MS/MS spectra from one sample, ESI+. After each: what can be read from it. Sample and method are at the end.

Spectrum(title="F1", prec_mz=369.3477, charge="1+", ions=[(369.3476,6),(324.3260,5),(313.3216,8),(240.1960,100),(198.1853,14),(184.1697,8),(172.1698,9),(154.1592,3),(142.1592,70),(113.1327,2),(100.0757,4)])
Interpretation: Likely formula C22H44N2O2 ([M+H]+, ion C22H45N2O2+). tR 10.7 min.
Assigned peaks: 142.1592: C9H20N+; 172.1698: C10H22NO+; 184.1697: C11H22NO+; 198.1853: C12H24NO+; 240.1960: C14H26NO2+; 313.3216: C19H41N2O+; 324.3260: C21H42NO+; 369.3476: C22H45N2O2+ precursor

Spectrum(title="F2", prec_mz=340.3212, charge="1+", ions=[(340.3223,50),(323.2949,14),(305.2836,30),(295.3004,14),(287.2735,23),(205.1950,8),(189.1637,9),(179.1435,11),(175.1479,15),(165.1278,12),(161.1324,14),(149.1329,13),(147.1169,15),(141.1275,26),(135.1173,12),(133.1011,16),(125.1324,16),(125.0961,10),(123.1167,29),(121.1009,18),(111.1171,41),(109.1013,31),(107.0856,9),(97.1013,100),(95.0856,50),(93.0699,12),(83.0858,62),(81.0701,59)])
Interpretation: The ion is C21H42NO2+. tR 10.9 min.
Assigned peaks: 81.0701: C6H9+; 83.0858: C6H11+; 93.0699: C7H9+; 95.0856: C7H11+; 97.1013: C7H13+; 107.0856: C8H11+; 109.1013: C8H13+; 111.1171: C8H15+; 121.1009: C9H13+; 123.1167: C9H15+; 125.0961: C8H13O+; 125.1324: C9H17+; 133.1011: C10H13+; 135.1173: C10H15+; 141.1275: C9H17O+; 147.1169: C11H15+; 149.1329: C11H17+; 161.1324: C12H17+; 165.1278: C11H17O+; 175.1479: C13H19+; 179.1435: C12H19O+; 287.2735: C21H35+; 295.3004: C20H39O+; 305.2836: C21H37O+; 323.2949: C21H39O2+; 340.3223: C21H42NO2+ precursor

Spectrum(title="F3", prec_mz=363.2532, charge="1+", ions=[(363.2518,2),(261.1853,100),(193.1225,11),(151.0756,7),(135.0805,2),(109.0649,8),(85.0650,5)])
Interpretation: The ion is C22H35O4+. tR 10.7 min.
Assigned peaks: 85.0650: C5H9O+; 109.0649: C7H9O+; 151.0756: C9H11O2+; 193.1225: C12H17O2+; 261.1853: C17H25O2+; 363.2518: C22H35O4+ precursor

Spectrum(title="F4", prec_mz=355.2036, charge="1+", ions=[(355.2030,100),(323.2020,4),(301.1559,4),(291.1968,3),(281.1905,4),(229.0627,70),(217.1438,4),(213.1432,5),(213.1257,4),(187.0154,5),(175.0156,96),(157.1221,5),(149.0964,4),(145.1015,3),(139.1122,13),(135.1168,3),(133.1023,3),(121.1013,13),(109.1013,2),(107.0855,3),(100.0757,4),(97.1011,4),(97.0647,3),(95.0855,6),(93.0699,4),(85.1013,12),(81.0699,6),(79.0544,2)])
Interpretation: Likely formula C19H31O4P ([M+H]+, ion C19H32O4P+). Likely class: Organic phosphoric acids and derivatives. tR 10.7 min.
Assigned peaks: 81.0699: C6H9+; 85.1013: C6H13+; 93.0699: C7H9+; 95.0855: C7H11+; 97.1011: C7H13+; 121.1013: C9H13+; 139.1122: C9H15O+; 149.0964: C10H13O+; 175.0156: C6H8O4P+; 187.0154: C7H8O4P+; 229.0627: C10H14O4P+; 301.1559: C15H26O4P+; 355.2030: C19H32O4P+ precursor

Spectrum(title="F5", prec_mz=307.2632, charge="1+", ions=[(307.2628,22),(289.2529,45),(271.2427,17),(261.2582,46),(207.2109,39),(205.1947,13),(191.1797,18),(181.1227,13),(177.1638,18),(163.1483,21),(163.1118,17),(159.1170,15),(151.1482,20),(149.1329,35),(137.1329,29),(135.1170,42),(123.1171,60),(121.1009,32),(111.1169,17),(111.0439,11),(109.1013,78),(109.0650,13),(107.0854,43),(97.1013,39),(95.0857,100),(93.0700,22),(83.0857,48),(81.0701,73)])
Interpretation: Likely formula C20H34O2 ([M+H]+, ion C20H35O2+). tR 10.9 min.
Assigned peaks: 81.0701: C6H9+; 83.0857: C6H11+; 93.0700: C7H9+; 95.0857: C7H11+; 97.1013: C7H13+; 107.0854: C8H11+; 109.0650: C7H9O+; 109.1013: C8H13+; 111.0439: C6H7O2+; 111.1169: C8H15+; 121.1009: C9H13+; 123.1171: C9H15+; 135.1170: C10H15+; 137.1329: C10H17+; 149.1329: C11H17+; 151.1482: C11H19+; 159.1170: C12H15+; 163.1118: C11H15O+; 163.1483: C12H19+; 177.1638: C13H21+; 181.1227: C11H17O2+; 191.1797: C14H23+; 205.1947: C15H25+; 207.2109: C15H27+; 261.2582: C19H33+; 271.2427: C20H31+; 289.2529: C20H33O+; 307.2628: C20H35O2+ precursor

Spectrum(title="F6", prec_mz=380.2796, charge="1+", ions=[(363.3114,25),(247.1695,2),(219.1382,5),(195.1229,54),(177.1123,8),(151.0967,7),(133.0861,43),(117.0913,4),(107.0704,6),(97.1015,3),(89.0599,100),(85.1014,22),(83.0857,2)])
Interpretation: Likely formula C22H34O4 ([M+NH4]+, ion C22H38NO4+). tR 10.8 min.
Assigned peaks: 85.1014: C6H13+; 107.0704: C4H11O3+; 117.0913: C6H13O2+; 151.0967: C6H15O4+; 219.1382: C14H19O2+

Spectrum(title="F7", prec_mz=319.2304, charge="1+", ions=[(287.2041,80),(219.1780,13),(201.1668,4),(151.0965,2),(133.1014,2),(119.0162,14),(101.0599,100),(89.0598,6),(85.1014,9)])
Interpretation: Likely formula C17H34O3S ([M+H]+, ion C17H35O3S+). tR 10.6 min.
Ranked candidates for C17H34O3S [M+H]+: 0.18 methyl 3-dodecylsulfinylbutanoate, CCCCCCCCCCCCS(=O)C(C)CC(=O)OC; 0.13 methyl 3-dodecylsulfinyl-2-methylpropanoate, CCCCCCCCCCCCS(=O)CC(C)C(=O)OC; 0.69 something else
Assigned peaks: 85.1014: C6H13+; 101.0599: C5H9O2+; 119.0162: C4H7O2S+; 219.1780: C12H27OS+; 287.2041: C16H31O2S+

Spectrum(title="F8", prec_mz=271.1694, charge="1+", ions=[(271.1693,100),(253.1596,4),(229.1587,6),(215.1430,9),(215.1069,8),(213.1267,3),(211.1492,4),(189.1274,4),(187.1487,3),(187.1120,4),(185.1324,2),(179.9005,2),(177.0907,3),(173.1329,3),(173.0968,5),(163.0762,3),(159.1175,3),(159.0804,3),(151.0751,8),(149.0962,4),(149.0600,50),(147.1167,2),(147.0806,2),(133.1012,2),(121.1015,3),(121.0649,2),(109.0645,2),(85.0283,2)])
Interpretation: The ion is C18H23O2+. tR 10.6 min.
Assigned peaks: 85.0283: C4H5O2+; 109.0645: C7H9O+; 121.0649: C8H9O+; 121.1015: C9H13+; 133.1012: C10H13+; 147.1167: C11H15+; 149.0600: C9H9O2+; 149.0962: C10H13O+; 151.0751: C9H11O2+; 159.0804: C11H11O+; 159.1175: C12H15+; 163.0762: C10H11O2+; 173.0968: C12H13O+; 173.1329: C13H17+; 177.0907: C11H13O2+; 185.1324: C14H17+; 187.1120: C13H15O+; 187.1487: C14H19+; 189.1274: C13H17O+; 211.1492: C16H19+; 213.1267: C15H17O+; 215.1069: C14H15O2+; 215.1430: C15H19O+; 229.1587: C16H21O+; 253.1596: C18H21O+; 271.1693: C18H23O2+ precursor

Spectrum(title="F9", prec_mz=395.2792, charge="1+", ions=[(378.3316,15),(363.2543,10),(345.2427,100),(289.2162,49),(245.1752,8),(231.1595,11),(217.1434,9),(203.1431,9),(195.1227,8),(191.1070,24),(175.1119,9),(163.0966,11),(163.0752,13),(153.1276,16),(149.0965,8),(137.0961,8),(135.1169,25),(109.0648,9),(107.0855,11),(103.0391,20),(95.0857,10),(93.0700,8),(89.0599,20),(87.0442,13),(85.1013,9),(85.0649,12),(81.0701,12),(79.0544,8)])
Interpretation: The ion is C23H39O5+. tR 10.7 min.
Assigned peaks: 79.0544: C6H7+; 81.0701: C6H9+; 85.0649: C5H9O+; 85.1013: C6H13+; 87.0442: C4H7O2+; 93.0700: C7H9+; 95.0857: C7H11+; 103.0391: C4H7O3+; 107.0855: C8H11+; 109.0648: C7H9O+; 135.1169: C10H15+; 137.0961: C9H13O+; 149.0965: C10H13O+; 153.1276: C10H17O+; 163.0752: C10H11O2+; 163.0966: C7H15O4+; 175.1119: C12H15O+; 191.1070: C12H15O2+; 195.1227: C8H19O5+; 203.1431: C14H19O+; 217.1434: C11H21O4+; 231.1595: C12H23O4+; 245.1752: C13H25O4+; 289.2162: C19H29O2+; 345.2427: C22H33O3+; 363.2543: C22H35O4+

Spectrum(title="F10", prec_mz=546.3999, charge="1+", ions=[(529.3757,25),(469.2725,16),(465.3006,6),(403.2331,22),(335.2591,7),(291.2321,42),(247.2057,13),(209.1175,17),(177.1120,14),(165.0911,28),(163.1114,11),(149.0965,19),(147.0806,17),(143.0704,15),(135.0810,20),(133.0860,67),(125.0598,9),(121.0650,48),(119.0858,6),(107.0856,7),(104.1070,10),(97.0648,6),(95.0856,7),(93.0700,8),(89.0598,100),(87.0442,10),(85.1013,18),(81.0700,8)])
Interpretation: The ion is C29H56NO8+. tR 10.6 min.
Assigned peaks: 81.0700: C6H9+; 85.1013: C6H13+; 87.0442: C4H7O2+; 93.0700: C7H9+; 95.0856: C7H11+; 97.0648: C6H9O+; 107.0856: C8H11+; 119.0858: C9H11+; 121.0650: C8H9O+; 125.0598: C7H9O2+; 135.0810: C9H11O+; 143.0704: C7H11O3+; 147.0806: C10H11O+; 149.0965: C10H13O+; 163.1114: C11H15O+; 165.0911: C10H13O2+; 209.1175: C12H17O3+; 247.2057: C17H27O+; 291.2321: C19H31O2+; 403.2331: C20H35O8+

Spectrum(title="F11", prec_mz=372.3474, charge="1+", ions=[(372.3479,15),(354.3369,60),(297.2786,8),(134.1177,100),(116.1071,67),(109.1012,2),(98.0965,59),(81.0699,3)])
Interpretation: Likely formula C22H45NO3 ([M+H]+, ion C22H46NO3+). Likely class: Fatty Acyls. tR 11.1 min.
Ranked candidates for C22H45NO3 [M+H]+: 0.47 N,N-bis(2-hydroxypropyl)hexadecanamide, CCCCCCCCCCCCCCCC(=O)N(CC(C)O)CC(C)O; 0.53 something else
Assigned peaks: 98.0965: C6H12N+; 116.1071: C6H14NO+; 134.1177: C6H16NO2+; 297.2786: C19H37O2+; 354.3369: C22H44NO2+; 372.3479: C22H46NO3+ precursor

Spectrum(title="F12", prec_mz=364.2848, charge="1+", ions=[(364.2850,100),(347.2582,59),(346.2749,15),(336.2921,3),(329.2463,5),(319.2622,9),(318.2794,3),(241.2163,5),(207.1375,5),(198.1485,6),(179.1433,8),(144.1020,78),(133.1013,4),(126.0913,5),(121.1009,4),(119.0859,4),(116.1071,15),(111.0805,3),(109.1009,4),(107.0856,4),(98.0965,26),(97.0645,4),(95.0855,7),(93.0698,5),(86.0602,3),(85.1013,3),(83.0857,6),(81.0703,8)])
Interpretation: The ion is C22H38NO3+. tR 10.6 min.
Assigned peaks: 81.0703: C6H9+; 83.0857: C6H11+; 85.1013: C6H13+; 86.0602: C4H8NO+; 93.0698: C7H9+; 95.0855: C7H11+; 97.0645: C6H9O+; 98.0965: C6H12N+; 107.0856: C8H11+; 109.1009: C8H13+; 111.0805: C7H11O+; 116.1071: C6H14NO+; 119.0859: C9H11+; 121.1009: C9H13+; 126.0913: C7H12NO+; 133.1013: C10H13+; 144.1020: C7H14NO2+; 179.1433: C12H19O+; 198.1485: C11H20NO2+; 207.1375: C13H19O2+; 241.2163: C15H29O2+; 318.2794: C21H36NO+; 346.2749: C22H36NO2+; 347.2582: C22H35O3+; 364.2850: C22H38NO3+ precursor

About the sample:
Source given for the study: Ocean Environmental Samples
MS platform: Q Exactive
This injection: method: Q Exactive LC-MS
Study: 220420 PlumesBlooms EnvMetabOrbi
Keywords: Ocean
Repository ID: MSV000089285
